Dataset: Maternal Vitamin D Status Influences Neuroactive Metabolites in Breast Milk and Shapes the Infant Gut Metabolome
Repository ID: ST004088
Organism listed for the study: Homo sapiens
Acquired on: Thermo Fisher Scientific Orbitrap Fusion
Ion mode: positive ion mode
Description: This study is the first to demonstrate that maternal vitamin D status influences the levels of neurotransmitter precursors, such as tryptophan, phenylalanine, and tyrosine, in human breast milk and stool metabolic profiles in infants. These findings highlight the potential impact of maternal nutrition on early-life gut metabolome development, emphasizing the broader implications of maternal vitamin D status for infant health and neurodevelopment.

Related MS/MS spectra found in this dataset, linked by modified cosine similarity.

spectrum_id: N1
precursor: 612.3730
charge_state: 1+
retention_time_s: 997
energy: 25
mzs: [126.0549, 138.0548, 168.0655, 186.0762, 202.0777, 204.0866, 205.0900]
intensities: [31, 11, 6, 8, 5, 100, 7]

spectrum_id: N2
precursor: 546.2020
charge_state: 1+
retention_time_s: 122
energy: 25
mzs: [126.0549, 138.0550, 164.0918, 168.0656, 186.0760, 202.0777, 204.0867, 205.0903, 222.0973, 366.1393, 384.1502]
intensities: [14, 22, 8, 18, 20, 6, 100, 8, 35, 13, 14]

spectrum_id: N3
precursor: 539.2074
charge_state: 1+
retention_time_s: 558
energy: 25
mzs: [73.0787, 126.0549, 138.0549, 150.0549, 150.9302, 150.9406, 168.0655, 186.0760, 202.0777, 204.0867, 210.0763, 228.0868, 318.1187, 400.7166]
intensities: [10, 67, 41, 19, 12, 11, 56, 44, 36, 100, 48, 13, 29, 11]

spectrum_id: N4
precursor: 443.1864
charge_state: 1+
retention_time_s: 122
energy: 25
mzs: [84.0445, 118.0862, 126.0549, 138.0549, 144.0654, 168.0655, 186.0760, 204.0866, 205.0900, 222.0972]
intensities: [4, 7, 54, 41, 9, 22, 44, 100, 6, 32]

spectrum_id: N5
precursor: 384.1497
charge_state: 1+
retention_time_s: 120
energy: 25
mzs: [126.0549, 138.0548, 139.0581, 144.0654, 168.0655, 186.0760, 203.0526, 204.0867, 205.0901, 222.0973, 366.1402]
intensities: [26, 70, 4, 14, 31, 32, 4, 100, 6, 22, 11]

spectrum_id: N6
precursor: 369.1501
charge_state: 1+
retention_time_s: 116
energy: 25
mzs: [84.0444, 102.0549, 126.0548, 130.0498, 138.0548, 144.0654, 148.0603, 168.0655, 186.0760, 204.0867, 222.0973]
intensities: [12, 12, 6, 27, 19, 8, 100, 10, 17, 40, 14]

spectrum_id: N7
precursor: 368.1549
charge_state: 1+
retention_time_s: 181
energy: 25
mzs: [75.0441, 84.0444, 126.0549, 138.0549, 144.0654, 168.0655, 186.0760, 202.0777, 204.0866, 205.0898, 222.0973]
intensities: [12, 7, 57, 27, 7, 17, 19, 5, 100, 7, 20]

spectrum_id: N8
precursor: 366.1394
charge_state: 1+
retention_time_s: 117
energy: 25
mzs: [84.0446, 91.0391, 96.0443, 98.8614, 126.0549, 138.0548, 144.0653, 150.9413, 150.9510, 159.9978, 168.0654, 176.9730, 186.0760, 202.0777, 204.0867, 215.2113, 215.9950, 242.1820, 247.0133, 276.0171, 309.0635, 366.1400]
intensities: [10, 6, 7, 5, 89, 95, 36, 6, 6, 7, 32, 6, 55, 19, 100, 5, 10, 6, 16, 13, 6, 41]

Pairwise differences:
N5 to N4: +59.0367, +C2H5NO
N5 to N2: +162.0523, +C6H10O5
N7 to N5: +15.9948, +O
N8 to N4: +77.0470, +C2H7NO2
N4 to N3: +96.0210, +C5H4O2
N6 to N4: +74.0363, +C3H6O2
N7 to N1: +244.2181, +C18H28

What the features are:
N5: Putatively Gal.beta.1-4GlcNAc (C14H25NO11, [M+H]+): CC(=O)NC1C(O)OC(CO)C(OC2OC(CO)C(O)C(O)C2O)C1O The isomer Glycan Lacto-N-biose (CC(=O)NC1C(O)OC(CO)C(O)C1OC1OC(CO)C(O)C(O)C1O) fits about as well. Class: Organic oxygen compounds > Organooxygen compounds.
N4: Tentative composition C16H31N2O12+. Class: Organooxygen compounds.
N2: The ion is C20H36NO16+. Class: Organooxygen compounds.
N7: C14H26NO10+; most likely C14H25NO10 as [M+H]+. No structure assigned. Class: Organooxygen compounds.
N8: Main product ions: 204.0867 C8H14NO5+, 138.0548 C7H8NO2+. The ion is C14H24NO10+. (p = 1.00)
N3: Formula C21H34N2O14, ion [M+H]+. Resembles (NAG)(DAM)-None (CC(=O)NC1C(OC2C(COC(C)=O)OC(O)C(NC(C)=O)C2OC(C)C(=O)O)OC(CO)C(O)C1O) but not peak for peak; possibly an isomer.
N6: Tentative composition C13H25N2O10+.
N1: The ion is C32H54NO10+.
